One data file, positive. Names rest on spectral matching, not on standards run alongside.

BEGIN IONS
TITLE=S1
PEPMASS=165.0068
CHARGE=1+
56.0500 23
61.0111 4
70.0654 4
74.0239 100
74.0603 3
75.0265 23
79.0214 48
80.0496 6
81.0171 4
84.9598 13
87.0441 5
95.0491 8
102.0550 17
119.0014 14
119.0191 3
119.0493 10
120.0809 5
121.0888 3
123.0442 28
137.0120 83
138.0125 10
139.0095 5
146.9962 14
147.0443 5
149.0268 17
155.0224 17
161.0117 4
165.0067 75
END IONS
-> Ion formula C5H6KN2O2+; adduct and structure open. May be an in-source fragment. Retention 0.3 min.
Fragment ions: m/z 56.0500 C3H6N+ (C2KNO2 lost); m/z 74.0239 C2H4NO2+ (C3H2KN lost); m/z 80.0496 C5H6N+ (KNO2 lost); m/z 119.0014 C4H4KN2+ (CH2O2 lost); m/z 137.0120 C4H6KN2O+ (CO lost); m/z 146.9962 C5H4KN2O+ (H2O lost); m/z 165.0067 precursor

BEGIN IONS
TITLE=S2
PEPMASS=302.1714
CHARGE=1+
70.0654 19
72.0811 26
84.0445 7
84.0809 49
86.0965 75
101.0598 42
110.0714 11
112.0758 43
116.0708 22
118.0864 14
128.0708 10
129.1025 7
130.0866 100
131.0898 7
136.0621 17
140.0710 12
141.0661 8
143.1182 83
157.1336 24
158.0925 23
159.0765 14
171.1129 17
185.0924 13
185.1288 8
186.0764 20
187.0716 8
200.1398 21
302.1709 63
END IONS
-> C13H24N3O5+; most likely C13H23N3O5 as [M+H]+. No structure assigned. Retention 0.5 min.
Fragment ions: m/z 70.0654 C4H8N+; m/z 72.0811 C4H10N+; m/z 84.0445 C4H6NO+; m/z 84.0809 C5H10N+; m/z 86.0965 C5H12N+; m/z 101.0598 C5H9O2+; m/z 110.0714 C5H8N3+ (C8H16O5 lost); m/z 112.0758 C6H10NO+ (C7H14N2O4 lost); m/z 116.0708 C5H10NO2+ (C8H14N2O3 lost); m/z 118.0864 C5H12NO2+ (C8H12N2O3 lost); m/z 128.0708 C6H10NO2+ (C7H14N2O3 lost); m/z 129.1025 C6H13N2O+ (C7H11NO4 lost); m/z 130.0866 C6H12NO2+ (C7H12N2O3 lost); m/z 140.0710 C7H10NO2+ (C6H14N2O3 lost); m/z 141.0661 C6H9N2O2+ (C7H15NO3 lost); m/z 143.1182 C7H15N2O+ (C6H9NO4 lost); m/z 157.1336 C8H17N2O+ (C5H7NO4 lost); m/z 158.0925 C6H12N3O2+ (C7H12O3 lost); m/z 159.0765 C6H11N2O3+ (C7H13NO2 lost); m/z 171.1129 C8H15N2O2+ (C5H9NO3 lost); m/z 185.0924 C8H13N2O3+ (C5H11NO2 lost); m/z 185.1288 C9H17N2O2+ (C4H7NO3 lost); m/z 186.0764 C8H12NO4+ (C5H12N2O lost); m/z 187.0716 C7H11N2O4+ (C6H13NO lost); m/z 200.1398 C9H18N3O2+ (C4H6O3 lost); m/z 302.1709 precursor

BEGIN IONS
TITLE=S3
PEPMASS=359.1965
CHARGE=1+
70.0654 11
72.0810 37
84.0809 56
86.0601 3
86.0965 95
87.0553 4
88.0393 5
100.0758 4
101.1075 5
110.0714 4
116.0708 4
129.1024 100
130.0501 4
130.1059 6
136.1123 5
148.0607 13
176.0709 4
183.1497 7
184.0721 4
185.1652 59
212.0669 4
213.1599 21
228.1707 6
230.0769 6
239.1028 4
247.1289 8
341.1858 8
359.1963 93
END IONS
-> C20H27N2O4+; most likely C20H26N2O4 as [M+H]+. No structure assigned. Retention 0.6 min.
Fragment ions: m/z 70.0654 C4H8N+; m/z 72.0810 C4H10N+; m/z 84.0809 C5H10N+; m/z 86.0965 C5H12N+; m/z 87.0553 C3H7N2O+; m/z 88.0393 C3H6NO2+; m/z 100.0758 C5H10NO+; m/z 101.1075 C5H13N2+; m/z 129.1024 C6H13N2O+; m/z 130.0501 C5H8NO3+; m/z 136.1123 C9H14N+; m/z 148.0607 C5H10NO4+; m/z 176.0709 C10H10NO2+ (C10H17NO2 lost); m/z 183.1497 C10H19N2O+ (C10H8O3 lost); m/z 185.1652 C10H21N2O+ (C10H6O3 lost); m/z 213.1599 C11H21N2O2+ (C9H6O2 lost); m/z 341.1858 C20H25N2O3+ (H2O lost); m/z 359.1963 precursor

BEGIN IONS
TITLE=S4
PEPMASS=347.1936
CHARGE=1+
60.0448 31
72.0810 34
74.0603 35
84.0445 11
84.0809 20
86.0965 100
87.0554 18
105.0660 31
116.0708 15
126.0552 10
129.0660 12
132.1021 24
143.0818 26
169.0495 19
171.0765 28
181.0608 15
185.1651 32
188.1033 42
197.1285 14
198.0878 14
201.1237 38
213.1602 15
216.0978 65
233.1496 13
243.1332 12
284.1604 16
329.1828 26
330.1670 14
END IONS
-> C14H27N4O6+; most likely C14H26N4O6 as [M+H]+. No structure assigned. Retention 0.7 min.
Fragment ions: m/z 60.0448 C2H6NO+; m/z 72.0810 C4H10N+; m/z 74.0603 C3H8NO+; m/z 84.0445 C4H6NO+; m/z 84.0809 C5H10N+; m/z 86.0965 C5H12N+; m/z 87.0554 C3H7N2O+; m/z 105.0660 C3H9N2O2+; m/z 116.0708 C5H10NO2+; m/z 126.0552 C6H8NO2+; m/z 129.0660 C5H9N2O2+; m/z 132.1021 C6H14NO2+; m/z 143.0818 C6H11N2O2+; m/z 169.0495 C8H9O4+ (C6H18N4O2 lost); m/z 171.0765 C7H11N2O3+ (C7H16N2O3 lost); m/z 181.0608 C8H9N2O3+ (C6H18N2O3 lost); m/z 185.1651 C10H21N2O+ (C4H6N2O5 lost); m/z 188.1033 C7H14N3O3+ (C7H13NO3 lost); m/z 197.1285 C10H17N2O2+ (C4H10N2O4 lost); m/z 198.0878 C8H12N3O3+ (C6H15NO3 lost); m/z 201.1237 C9H17N2O3+ (C5H10N2O3 lost); m/z 213.1602 C11H21N2O2+ (C3H6N2O4 lost); m/z 216.0978 C8H14N3O4+ (C6H13NO2 lost); m/z 233.1496 C10H21N2O4+ (C4H6N2O2 lost); m/z 243.1332 C11H19N2O4+ (C3H8N2O2 lost); m/z 284.1604 C13H22N3O4+ (CH5NO2 lost); m/z 329.1828 C14H25N4O5+ (H2O lost); m/z 330.1670 C14H24N3O6+ (NH3 lost)

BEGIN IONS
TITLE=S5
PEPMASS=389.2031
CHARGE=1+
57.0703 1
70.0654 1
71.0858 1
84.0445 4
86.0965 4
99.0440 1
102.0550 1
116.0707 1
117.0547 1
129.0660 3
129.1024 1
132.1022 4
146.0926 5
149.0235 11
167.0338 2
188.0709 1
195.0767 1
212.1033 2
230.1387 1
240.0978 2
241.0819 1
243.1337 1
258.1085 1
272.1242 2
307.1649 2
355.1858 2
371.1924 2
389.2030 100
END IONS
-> C16H29N4O7+; most likely C16H28N4O7 as [M+H]+. No structure assigned. Retention 1.0 min.
Fragment ions: m/z 57.0703 C4H9+; m/z 70.0654 C4H8N+; m/z 71.0858 C5H11+; m/z 84.0445 C4H6NO+; m/z 86.0965 C5H12N+; m/z 99.0440 C5H7O2+; m/z 102.0550 C4H8NO2+; m/z 116.0707 C5H10NO2+; m/z 117.0547 C5H9O3+; m/z 129.0660 C5H9N2O2+; m/z 129.1024 C6H13N2O+; m/z 132.1022 C6H14NO2+; m/z 146.0926 C5H12N3O2+; m/z 149.0235 C8H5O3+; m/z 167.0338 C8H7O4+; m/z 188.0709 C11H10NO2+; m/z 195.0767 C9H11N2O3+ (C7H18N2O4 lost); m/z 212.1033 C9H14N3O3+ (C7H15NO4 lost); m/z 230.1387 C11H20NO4+ (C5H9N3O3 lost); m/z 240.0978 C10H14N3O4+ (C6H15NO3 lost); m/z 241.0819 C10H13N2O5+ (C6H16N2O2 lost); m/z 243.1337 C11H19N2O4+ (C5H10N2O3 lost); m/z 258.1085 C10H16N3O5+ (C6H13NO2 lost); m/z 272.1242 C11H18N3O5+ (C5H11NO2 lost); m/z 371.1924 C16H27N4O6+ (H2O lost); m/z 389.2030 precursor

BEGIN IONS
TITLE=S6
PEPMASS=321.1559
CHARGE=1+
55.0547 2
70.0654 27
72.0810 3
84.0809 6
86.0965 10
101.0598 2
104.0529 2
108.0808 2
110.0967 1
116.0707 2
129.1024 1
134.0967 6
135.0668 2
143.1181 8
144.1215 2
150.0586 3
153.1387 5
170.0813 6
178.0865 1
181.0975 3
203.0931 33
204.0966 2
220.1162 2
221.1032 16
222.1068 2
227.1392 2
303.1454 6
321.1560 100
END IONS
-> C15H21N4O4+ fits the precursor and fragments; [M+H]+ of C15H20N4O4. Structure not assigned. Retention 2.2 min.
Fragment ions: m/z 55.0547 C4H7+; m/z 70.0654 C4H8N+; m/z 72.0810 C4H10N+; m/z 84.0809 C5H10N+; m/z 86.0965 C5H12N+; m/z 101.0598 C5H9O2+; m/z 108.0808 C7H10N+; m/z 110.0967 C7H12N+; m/z 116.0707 C5H10NO2+; m/z 129.1024 C6H13N2O+ (C9H8N2O3 lost); m/z 134.0967 C9H12N+ (C6H9N3O4 lost); m/z 135.0668 C6H7N4+ (C9H14O4 lost); m/z 143.1181 C7H15N2O+ (C8H6N2O3 lost); m/z 153.1387 C9H17N2+ (C6H4N2O4 lost); m/z 170.0813 C8H12NO3+ (C7H9N3O lost); m/z 178.0865 C10H12NO2+ (C5H9N3O2 lost); m/z 181.0975 C9H13N2O2+ (C6H8N2O2 lost); m/z 203.0931 C10H11N4O+ (C5H10O3 lost); m/z 221.1032 C10H13N4O2+ (C5H8O2 lost); m/z 227.1392 C11H19N2O3+ (C4H2N2O lost); m/z 303.1454 C15H19N4O3+ (H2O lost); m/z 321.1560 precursor

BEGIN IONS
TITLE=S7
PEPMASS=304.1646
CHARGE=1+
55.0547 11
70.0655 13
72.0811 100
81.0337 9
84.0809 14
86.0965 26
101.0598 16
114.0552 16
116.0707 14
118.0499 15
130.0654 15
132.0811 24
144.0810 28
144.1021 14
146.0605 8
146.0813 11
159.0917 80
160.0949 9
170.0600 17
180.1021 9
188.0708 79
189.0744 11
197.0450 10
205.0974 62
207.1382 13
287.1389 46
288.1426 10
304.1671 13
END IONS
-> C16H21N3O3, [M+H]+: Val-trp or an isomer (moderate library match). CC(C)C(N)C(=O)NC(Cc1c[nH]c2ccccc12)C(=O)O. Class: Organic acids and derivatives > Carboxylic acids and derivatives. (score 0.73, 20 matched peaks). Retention 2.3 min.
Fragment ions: m/z 55.0547 C4H7+; m/z 70.0655 C4H8N+; m/z 72.0811 C4H10N+; m/z 84.0809 C5H10N+; m/z 86.0965 C5H12N+; m/z 116.0707 C5H10NO2+ (C11H12N2O lost); m/z 130.0654 C9H8N+ (C7H14N2O3 lost); m/z 132.0811 C9H10N+ (C7H12N2O3 lost); m/z 144.0810 C10H10N+ (C6H12N2O3 lost); m/z 144.1021 C7H14NO2+ (C9H8N2O lost); m/z 146.0605 C9H8NO+ (C7H14N2O2 lost); m/z 159.0917 C10H11N2+ (C6H11NO3 lost); m/z 170.0600 C11H8NO+ (C5H14N2O2 lost); m/z 180.1021 C10H14NO2+ (C6H8N2O lost); m/z 188.0708 C11H10NO2+ (C5H12N2O lost); m/z 205.0974 C11H13N2O2+ (C5H9NO lost); m/z 287.1389 C16H19N2O3+ (NH3 lost); m/z 304.1671 precursor

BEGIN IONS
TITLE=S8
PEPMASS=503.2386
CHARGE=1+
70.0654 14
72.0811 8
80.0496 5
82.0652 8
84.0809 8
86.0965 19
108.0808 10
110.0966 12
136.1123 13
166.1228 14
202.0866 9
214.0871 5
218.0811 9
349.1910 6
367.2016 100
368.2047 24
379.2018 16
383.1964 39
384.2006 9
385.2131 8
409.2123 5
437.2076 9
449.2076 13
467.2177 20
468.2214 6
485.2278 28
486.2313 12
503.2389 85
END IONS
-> C26H35N2O8+; most likely C26H34N2O8 as [M+H]+. No structure assigned. Retention 2.4 min.
Fragment ions: m/z 70.0654 C4H8N+; m/z 72.0811 C4H10N+; m/z 80.0496 C5H6N+; m/z 82.0652 C5H8N+; m/z 84.0809 C5H10N+; m/z 86.0965 C5H12N+; m/z 108.0808 C7H10N+; m/z 110.0966 C7H12N+; m/z 136.1123 C9H14N+; m/z 166.1228 C10H16NO+; m/z 202.0866 C12H12NO2+; m/z 214.0871 C13H12NO2+; m/z 218.0811 C12H12NO3+; m/z 349.1910 C22H25N2O2+ (C4H10O6 lost); m/z 367.2016 C22H27N2O3+ (C4H8O5 lost); m/z 379.2018 C23H27N2O3+ (C3H8O5 lost); m/z 383.1964 C22H27N2O4+ (C4H8O4 lost); m/z 385.2131 C22H29N2O4+ (C4H6O4 lost); m/z 409.2123 C24H29N2O4+ (C2H6O4 lost); m/z 437.2076 C25H29N2O5+ (CH6O3 lost); m/z 449.2076 C26H29N2O5+ (3 H2O lost); m/z 467.2177 C26H31N2O6+ (2 H2O lost); m/z 485.2278 C26H33N2O7+ (H2O lost); m/z 503.2389 precursor

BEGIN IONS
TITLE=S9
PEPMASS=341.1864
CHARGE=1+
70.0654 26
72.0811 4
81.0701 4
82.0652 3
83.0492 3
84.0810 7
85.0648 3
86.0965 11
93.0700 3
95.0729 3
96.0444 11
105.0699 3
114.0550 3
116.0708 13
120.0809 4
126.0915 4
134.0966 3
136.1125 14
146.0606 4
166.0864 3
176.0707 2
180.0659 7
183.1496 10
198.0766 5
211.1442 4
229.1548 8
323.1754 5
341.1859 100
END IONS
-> C20H25N2O3+; most likely C20H24N2O3 as [M+H]+. No structure assigned. Retention 2.6 min.
Fragment ions: m/z 70.0654 C4H8N+; m/z 72.0811 C4H10N+; m/z 81.0701 C6H9+; m/z 82.0652 C5H8N+; m/z 83.0492 C5H7O+; m/z 84.0810 C5H10N+; m/z 85.0648 C5H9O+; m/z 86.0965 C5H12N+; m/z 93.0700 C7H9+; m/z 96.0444 C5H6NO+; m/z 105.0699 C8H9+; m/z 114.0550 C5H8NO2+; m/z 116.0708 C5H10NO2+; m/z 120.0809 C8H10N+; m/z 126.0915 C7H12NO+; m/z 134.0966 C9H12N+; m/z 136.1125 C9H14N+; m/z 146.0606 C9H8NO+ (C11H17NO2 lost); m/z 166.0864 C9H12NO2+ (C11H13NO lost); m/z 176.0707 C10H10NO2+ (C10H15NO lost); m/z 180.0659 C9H10NO3+ (C11H15N lost); m/z 183.1496 C10H19N2O+ (C10H6O2 lost); m/z 211.1442 C11H19N2O2+ (C9H6O lost); m/z 323.1754 C20H23N2O2+ (H2O lost); m/z 341.1859 precursor
Chance of each structure for C20H24N2O3 [M+H]+: 3-hydroxyquinidine, C=CC1(O)CN2CCC1CC2C(O)c1ccnc2ccc(OC)cc12 0.09; C=CC1CN2CCC1CC2C(O)C1=c2cc(OC)ccc2=NC(=O)C1 0.08; C=CC1CN2CCC1CC2C(O)C1=C2OC2Nc2ccc(OC)cc21 0.03; other 0.80

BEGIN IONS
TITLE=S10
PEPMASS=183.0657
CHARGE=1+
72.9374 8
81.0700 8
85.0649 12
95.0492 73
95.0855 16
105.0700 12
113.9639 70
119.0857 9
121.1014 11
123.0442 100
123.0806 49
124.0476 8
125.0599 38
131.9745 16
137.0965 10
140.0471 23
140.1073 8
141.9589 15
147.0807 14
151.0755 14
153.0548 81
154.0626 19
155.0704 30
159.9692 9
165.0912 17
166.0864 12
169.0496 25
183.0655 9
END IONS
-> C9H11O4+; most likely C9H10O4 as [M+H]+. No structure assigned. Retention 2.6 min.
Fragment ions: m/z 81.0700 C6H9+ (C3H2O4 lost); m/z 85.0649 C5H9O+ (C4H2O3 lost); m/z 95.0492 C6H7O+ (C3H4O3 lost); m/z 95.0855 C7H11+ (C2O4 lost); m/z 105.0700 C8H9+ (CH2O4 lost); m/z 123.0442 C7H7O2+ (C2H4O2 lost); m/z 125.0599 C7H9O2+ (C2H2O2 lost); m/z 140.0471 C7H8O3+•; m/z 153.0548 C8H9O3+ (CH2O lost); m/z 154.0626 C8H10O3+•; m/z 155.0704 C8H11O3+ (CO lost); m/z 169.0496 C8H9O4+ (CH2 lost); m/z 183.0655 precursor
Chance of each structure for C9H10O4 [M+H]+: Syringaldehyde, COc1cc(C=O)cc(OC)c1O 0.28; 5-hydroxy-2,4-dimethoxybenzaldehyde, COc1cc(OC)c(C=O)cc1O 0.03; 4-hydroxy-2,5-dimethoxybenzaldehyde, COc1cc(C=O)c(OC)cc1O 0.03; other 0.66

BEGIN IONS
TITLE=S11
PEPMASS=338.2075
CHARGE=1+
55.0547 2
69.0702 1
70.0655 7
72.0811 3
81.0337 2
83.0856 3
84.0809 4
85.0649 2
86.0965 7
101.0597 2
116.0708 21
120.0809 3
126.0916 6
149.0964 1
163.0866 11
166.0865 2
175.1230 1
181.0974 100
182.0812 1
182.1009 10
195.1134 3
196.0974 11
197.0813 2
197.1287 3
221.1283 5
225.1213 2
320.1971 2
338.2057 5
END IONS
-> Ion formula probably C17H28N3O4+. This ion alone may not settle the call. Retention 2.7 min.
Fragment ions: m/z 70.0655 C4H8N+; m/z 86.0965 C5H12N+; m/z 116.0708 C5H10NO2+; m/z 126.0916 C7H12NO+; m/z 163.0866 C9H11N2O+ (C8H17NO3 lost); m/z 181.0974 C9H13N2O2+ (C8H15NO2 lost); m/z 196.0974 C10H14NO3+ (C7H14N2O lost); m/z 221.1283 C12H17N2O2+ (C5H11NO2 lost); m/z 338.2057 precursor

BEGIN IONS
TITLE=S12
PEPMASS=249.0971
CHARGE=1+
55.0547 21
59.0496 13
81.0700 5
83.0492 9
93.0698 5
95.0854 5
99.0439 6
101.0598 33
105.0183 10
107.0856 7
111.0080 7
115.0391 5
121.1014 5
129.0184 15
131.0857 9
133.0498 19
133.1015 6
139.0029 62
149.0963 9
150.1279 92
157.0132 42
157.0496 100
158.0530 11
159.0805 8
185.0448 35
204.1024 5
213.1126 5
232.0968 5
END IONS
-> C10H17O7+; most likely C10H16O7 as [M+H]+. No structure assigned. Retention 2.7 min.
Fragment ions: m/z 55.0547 C4H7+ (C6H10O7 lost); m/z 59.0496 C3H7O+ (C7H10O6 lost); m/z 81.0700 C6H9+ (C4H8O7 lost); m/z 83.0492 C5H7O+ (C5H10O6 lost); m/z 93.0698 C7H9+ (C3H8O7 lost); m/z 95.0854 C7H11+ (C3H6O7 lost); m/z 99.0439 C5H7O2+ (C5H10O5 lost); m/z 101.0598 C5H9O2+ (C5H8O5 lost); m/z 105.0183 C3H5O4+ (C7H12O3 lost); m/z 107.0856 C8H11+ (C2H6O7 lost); m/z 111.0080 C5H3O3+ (C5H14O4 lost); m/z 115.0391 C5H7O3+ (C5H10O4 lost); m/z 129.0184 C5H5O4+ (C5H12O3 lost); m/z 133.0498 C5H9O4+ (C5H8O3 lost); m/z 157.0496 C7H9O4+ (C3H8O3 lost); m/z 185.0448 C8H9O5+ (C2H8O2 lost)

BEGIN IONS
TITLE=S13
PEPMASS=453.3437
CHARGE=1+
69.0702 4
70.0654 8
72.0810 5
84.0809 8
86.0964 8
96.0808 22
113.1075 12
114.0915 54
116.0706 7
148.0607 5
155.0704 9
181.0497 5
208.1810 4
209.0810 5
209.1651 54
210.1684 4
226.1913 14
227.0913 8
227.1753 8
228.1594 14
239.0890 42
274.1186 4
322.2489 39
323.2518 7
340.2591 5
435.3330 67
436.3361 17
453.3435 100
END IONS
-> Ion formula C24H45N4O4+; adduct and structure open. Class: Lactams. Retention 2.7 min.
Fragment ions: m/z 69.0702 C5H9+; m/z 70.0654 C4H8N+; m/z 72.0810 C4H10N+; m/z 84.0809 C5H10N+; m/z 86.0964 C5H12N+; m/z 96.0808 C6H10N+; m/z 113.1075 C6H13N2+; m/z 114.0915 C6H12NO+; m/z 116.0706 C5H10NO2+; m/z 148.0607 C5H10NO4+; m/z 155.0704 C8H11O3+; m/z 181.0497 C9H9O4+; m/z 208.1810 C12H22N3+; m/z 209.0810 C11H13O4+; m/z 209.1651 C12H21N2O+; m/z 226.1913 C12H24N3O+; m/z 227.0913 C9H13N3O4+•; m/z 227.1753 C12H23N2O2+; m/z 228.1594 C12H22NO3+; m/z 322.2489 C18H32N3O2+ (C6H13NO2 lost); m/z 340.2591 C18H34N3O3+ (C6H11NO lost); m/z 435.3330 C24H43N4O3+ (H2O lost); m/z 453.3435 precursor

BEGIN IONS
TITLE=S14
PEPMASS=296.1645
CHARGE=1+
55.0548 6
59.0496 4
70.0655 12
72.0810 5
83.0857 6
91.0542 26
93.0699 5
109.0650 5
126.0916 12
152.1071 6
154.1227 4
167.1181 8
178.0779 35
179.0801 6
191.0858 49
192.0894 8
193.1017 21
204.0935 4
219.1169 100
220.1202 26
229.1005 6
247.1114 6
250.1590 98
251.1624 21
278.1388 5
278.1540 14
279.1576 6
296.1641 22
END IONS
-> C19H22NO2+; most likely C19H21NO2 as [M+H]+. No structure assigned. Retention 2.9 min.
Fragment ions: m/z 55.0548 C4H7+; m/z 59.0496 C3H7O+; m/z 70.0655 C4H8N+; m/z 72.0810 C4H10N+; m/z 83.0857 C6H11+; m/z 91.0542 C7H7+; m/z 93.0699 C7H9+; m/z 109.0650 C7H9O+ (C12H13NO lost); m/z 126.0916 C7H12NO+ (C12H10O lost); m/z 152.1071 C9H14NO+ (C10H8O lost); m/z 154.1227 C9H16NO+ (C10H6O lost); m/z 178.0779 C14H10+•; m/z 191.0858 C15H11+ (C4H11NO2 lost); m/z 193.1017 C15H13+ (C4H9NO2 lost); m/z 219.1169 C17H15+ (C2H7NO2 lost); m/z 229.1005 C18H13+ (CH9NO2 lost); m/z 247.1114 C18H15O+ (CH7NO lost); m/z 250.1590 C18H20N+ (CH2O2 lost); m/z 278.1540 C19H20NO+ (H2O lost); m/z 296.1641 precursor
Chance of each structure for C19H21NO2 [M+H]+: CNCCCC1(C(=O)O)c2ccccc2Cc2ccccc21 (in silico) 0.08; CNCCCC12OC(c3ccccc31)C(O)c1ccccc12 0.06; other 0.86

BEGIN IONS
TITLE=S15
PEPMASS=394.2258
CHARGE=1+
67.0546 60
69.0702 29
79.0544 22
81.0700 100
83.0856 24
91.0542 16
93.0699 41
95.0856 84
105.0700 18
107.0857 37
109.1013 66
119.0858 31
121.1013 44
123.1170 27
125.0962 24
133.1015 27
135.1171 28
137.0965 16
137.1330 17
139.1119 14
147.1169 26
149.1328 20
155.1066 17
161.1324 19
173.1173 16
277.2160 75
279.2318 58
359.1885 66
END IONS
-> C18H36NO6S+; most likely C18H32O6S as [M+NH4]+. No structure assigned. Class: Fatty Acyls. Retention 4.0 min.
Fragment ions: m/z 67.0546 C5H7+; m/z 69.0702 C5H9+; m/z 79.0544 C6H7+; m/z 81.0700 C6H9+; m/z 83.0856 C6H11+; m/z 91.0542 C7H7+; m/z 93.0699 C7H9+; m/z 95.0856 C7H11+; m/z 105.0700 C8H9+; m/z 107.0857 C8H11+; m/z 109.1013 C8H13+; m/z 119.0858 C9H11+; m/z 121.1013 C9H13+; m/z 123.1170 C9H15+; m/z 125.0962 C8H13O+; m/z 133.1015 C10H13+; m/z 135.1171 C10H15+; m/z 137.0965 C9H13O+; m/z 137.1330 C10H17+; m/z 139.1119 C9H15O+; m/z 147.1169 C11H15+; m/z 149.1328 C11H17+; m/z 155.1066 C9H15O2+; m/z 161.1324 C12H17+; m/z 173.1173 C9H17O3+; m/z 359.1885 C18H31O5S+ (H2O + NH3 lost)

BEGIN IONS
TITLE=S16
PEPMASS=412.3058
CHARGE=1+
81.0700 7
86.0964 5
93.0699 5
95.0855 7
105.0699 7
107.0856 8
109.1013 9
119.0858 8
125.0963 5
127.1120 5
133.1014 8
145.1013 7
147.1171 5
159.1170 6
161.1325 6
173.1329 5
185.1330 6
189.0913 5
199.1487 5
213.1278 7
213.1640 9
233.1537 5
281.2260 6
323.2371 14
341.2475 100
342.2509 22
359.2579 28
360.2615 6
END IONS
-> Ion formula C23H42NO5+; adduct and structure open. Class: Steroids and steroid derivatives. Retention 4.0 min.
Fragment ions: m/z 81.0700 C6H9+; m/z 93.0699 C7H9+; m/z 95.0855 C7H11+; m/z 105.0699 C8H9+; m/z 107.0856 C8H11+; m/z 109.1013 C8H13+; m/z 119.0858 C9H11+; m/z 125.0963 C8H13O+; m/z 127.1120 C8H15O+; m/z 133.1014 C10H13+; m/z 145.1013 C11H13+; m/z 147.1171 C11H15+; m/z 159.1170 C12H15+; m/z 161.1325 C12H17+; m/z 173.1329 C13H17+; m/z 185.1330 C14H17+; m/z 189.0913 C12H13O2+; m/z 199.1487 C15H19+; m/z 213.1278 C15H17O+ (C8H25NO4 lost); m/z 213.1640 C16H21+ (C7H21NO5 lost); m/z 281.2260 C21H29+ (C2H13NO5 lost); m/z 323.2371 C23H31O+ (H11NO4 lost); m/z 341.2475 C23H33O2+ (H9NO3 lost); m/z 359.2579 C23H35O3+ (2 H2O + NH3 lost)

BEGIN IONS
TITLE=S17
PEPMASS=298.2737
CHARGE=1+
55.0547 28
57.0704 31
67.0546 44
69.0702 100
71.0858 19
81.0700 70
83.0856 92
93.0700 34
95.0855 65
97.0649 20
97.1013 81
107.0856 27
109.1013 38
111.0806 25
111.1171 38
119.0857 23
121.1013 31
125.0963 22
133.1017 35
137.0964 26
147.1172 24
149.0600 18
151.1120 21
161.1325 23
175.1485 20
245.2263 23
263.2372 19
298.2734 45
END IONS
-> Ion formula C18H36NO2+; adduct and structure open. Retention 4.2 min.
Fragment ions: m/z 55.0547 C4H7+; m/z 57.0704 C4H9+; m/z 67.0546 C5H7+; m/z 69.0702 C5H9+; m/z 71.0858 C5H11+; m/z 81.0700 C6H9+; m/z 83.0856 C6H11+; m/z 93.0700 C7H9+; m/z 95.0855 C7H11+; m/z 97.0649 C6H9O+; m/z 97.1013 C7H13+; m/z 107.0856 C8H11+ (C10H25NO2 lost); m/z 109.1013 C8H13+ (C10H23NO2 lost); m/z 111.0806 C7H11O+ (C11H25NO lost); m/z 111.1171 C8H15+ (C10H21NO2 lost); m/z 119.0857 C9H11+ (C9H25NO2 lost); m/z 121.1013 C9H13+ (C9H23NO2 lost); m/z 125.0963 C8H13O+ (C10H23NO lost); m/z 133.1017 C10H13+ (C8H23NO2 lost); m/z 137.0964 C9H13O+ (C9H23NO lost); m/z 147.1172 C11H15+ (C7H21NO2 lost); m/z 151.1120 C10H15O+ (C8H21NO lost); m/z 161.1325 C12H17+ (C6H19NO2 lost); m/z 245.2263 C18H29+ (2 H2O + NH3 lost); m/z 263.2372 C18H31O+ (H2O + NH3 lost); m/z 298.2734 precursor

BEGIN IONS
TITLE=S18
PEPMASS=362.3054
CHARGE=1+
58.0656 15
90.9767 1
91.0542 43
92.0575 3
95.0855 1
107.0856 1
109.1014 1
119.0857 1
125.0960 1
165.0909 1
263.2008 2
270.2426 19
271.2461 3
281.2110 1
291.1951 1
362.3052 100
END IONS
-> Ion formula C23H40NO2+; adduct and structure open. Class: Benzene and substituted derivatives. Retention 4.2 min.
Fragment ions: m/z 58.0656 C3H8N+; m/z 91.0542 C7H7+; m/z 270.2426 C16H32NO2+ (C7H8 lost); m/z 362.3052 precursor

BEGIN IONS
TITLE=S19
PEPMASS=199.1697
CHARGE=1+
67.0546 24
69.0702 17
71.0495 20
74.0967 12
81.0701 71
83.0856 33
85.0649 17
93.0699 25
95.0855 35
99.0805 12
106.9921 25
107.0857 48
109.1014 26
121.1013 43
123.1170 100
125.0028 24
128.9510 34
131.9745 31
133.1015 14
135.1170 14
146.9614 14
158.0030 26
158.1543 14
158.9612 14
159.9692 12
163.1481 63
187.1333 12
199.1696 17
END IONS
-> Ion formula C12H23O2+; adduct and structure open. Retention 4.3 min.
Fragment ions: m/z 67.0546 C5H7+ (C7H16O2 lost); m/z 69.0702 C5H9+ (C7H14O2 lost); m/z 71.0495 C4H7O+ (C8H16O lost); m/z 81.0701 C6H9+ (C6H14O2 lost); m/z 83.0856 C6H11+ (C6H12O2 lost); m/z 85.0649 C5H9O+ (C7H14O lost); m/z 93.0699 C7H9+ (C5H14O2 lost); m/z 95.0855 C7H11+ (C5H12O2 lost); m/z 99.0805 C6H11O+ (C6H12O lost); m/z 107.0857 C8H11+ (C4H12O2 lost); m/z 109.1014 C8H13+ (C4H10O2 lost); m/z 121.1013 C9H13+ (C3H10O2 lost); m/z 123.1170 C9H15+ (C3H8O2 lost); m/z 133.1015 C10H13+ (C2H10O2 lost); m/z 135.1170 C10H15+ (C2H8O2 lost); m/z 163.1481 C12H19+ (2 H2O lost); m/z 199.1696 precursor

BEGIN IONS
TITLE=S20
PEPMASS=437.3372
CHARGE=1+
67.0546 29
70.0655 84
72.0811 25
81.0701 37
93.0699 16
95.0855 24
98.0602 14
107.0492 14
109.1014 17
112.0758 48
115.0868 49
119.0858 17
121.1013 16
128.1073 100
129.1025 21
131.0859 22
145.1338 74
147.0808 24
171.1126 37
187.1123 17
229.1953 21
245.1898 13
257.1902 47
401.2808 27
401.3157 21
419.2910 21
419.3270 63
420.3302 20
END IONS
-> C25H45N2O4+; most likely C25H44N2O4 as [M+H]+. No structure assigned. Retention 4.4 min.
Fragment ions: m/z 67.0546 C5H7+; m/z 70.0655 C4H8N+; m/z 72.0811 C4H10N+; m/z 81.0701 C6H9+; m/z 93.0699 C7H9+; m/z 95.0855 C7H11+; m/z 98.0602 C5H8NO+; m/z 107.0492 C7H7O+; m/z 109.1014 C8H13+; m/z 112.0758 C6H10NO+; m/z 115.0868 C5H11N2O+; m/z 119.0858 C9H11+; m/z 121.1013 C9H13+; m/z 128.1073 C7H14NO+; m/z 129.1025 C6H13N2O+; m/z 131.0859 C10H11+; m/z 145.1338 C7H17N2O+; m/z 147.0808 C10H11O+; m/z 171.1126 C8H15N2O2+; m/z 187.1123 C13H15O+; m/z 229.1953 C17H25+; m/z 245.1898 C17H25O+ (C8H20N2O3 lost); m/z 401.3157 C25H41N2O2+ (2 H2O lost); m/z 419.3270 C25H43N2O3+ (H2O lost)

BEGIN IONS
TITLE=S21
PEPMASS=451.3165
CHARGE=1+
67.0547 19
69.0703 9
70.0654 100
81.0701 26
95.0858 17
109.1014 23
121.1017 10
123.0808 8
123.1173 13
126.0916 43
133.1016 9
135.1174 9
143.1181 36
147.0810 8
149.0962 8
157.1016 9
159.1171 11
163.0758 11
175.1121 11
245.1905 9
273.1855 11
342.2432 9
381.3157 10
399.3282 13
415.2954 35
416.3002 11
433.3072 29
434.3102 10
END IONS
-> Ion formula probably C25H43N2O5+. Retention 4.6 min.
Fragment ions: m/z 67.0547 C5H7+; m/z 69.0703 C5H9+; m/z 70.0654 C4H8N+; m/z 81.0701 C6H9+; m/z 95.0858 C7H11+; m/z 109.1014 C8H13+; m/z 121.1017 C9H13+; m/z 123.0808 C8H11O+; m/z 123.1173 C9H15+; m/z 126.0916 C7H12NO+; m/z 133.1016 C10H13+; m/z 135.1174 C10H15+; m/z 143.1181 C7H15N2O+; m/z 147.0810 C10H11O+; m/z 149.0962 C10H13O+; m/z 157.1016 C12H13+; m/z 159.1171 C12H15+; m/z 163.0758 C10H11O2+; m/z 175.1121 C12H15O+; m/z 245.1905 C17H25O+; m/z 273.1855 C18H25O2+ (C7H18N2O3 lost); m/z 342.2432 C22H32NO2+ (C3H11NO3 lost); m/z 415.2954 C25H39N2O3+ (2 H2O lost); m/z 433.3072 C25H41N2O4+ (H2O lost)

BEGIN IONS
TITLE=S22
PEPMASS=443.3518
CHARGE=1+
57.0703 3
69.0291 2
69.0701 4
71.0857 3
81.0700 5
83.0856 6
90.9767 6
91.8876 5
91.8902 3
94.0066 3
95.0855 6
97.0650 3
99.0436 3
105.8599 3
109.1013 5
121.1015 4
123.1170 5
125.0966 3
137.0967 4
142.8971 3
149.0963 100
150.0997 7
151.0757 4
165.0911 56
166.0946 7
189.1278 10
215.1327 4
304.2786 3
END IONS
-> Ion formula C29H47O3+; adduct and structure open. Class: Prenol lipids. Retention 5.2 min.
Fragment ions: m/z 69.0701 C5H9+; m/z 81.0700 C6H9+; m/z 83.0856 C6H11+; m/z 95.0855 C7H11+; m/z 109.1013 C8H13+; m/z 121.1015 C9H13+; m/z 123.1170 C9H15+; m/z 149.0963 C10H13O+; m/z 151.0757 C9H11O2+; m/z 165.0911 C10H13O2+; m/z 189.1278 C13H17O+
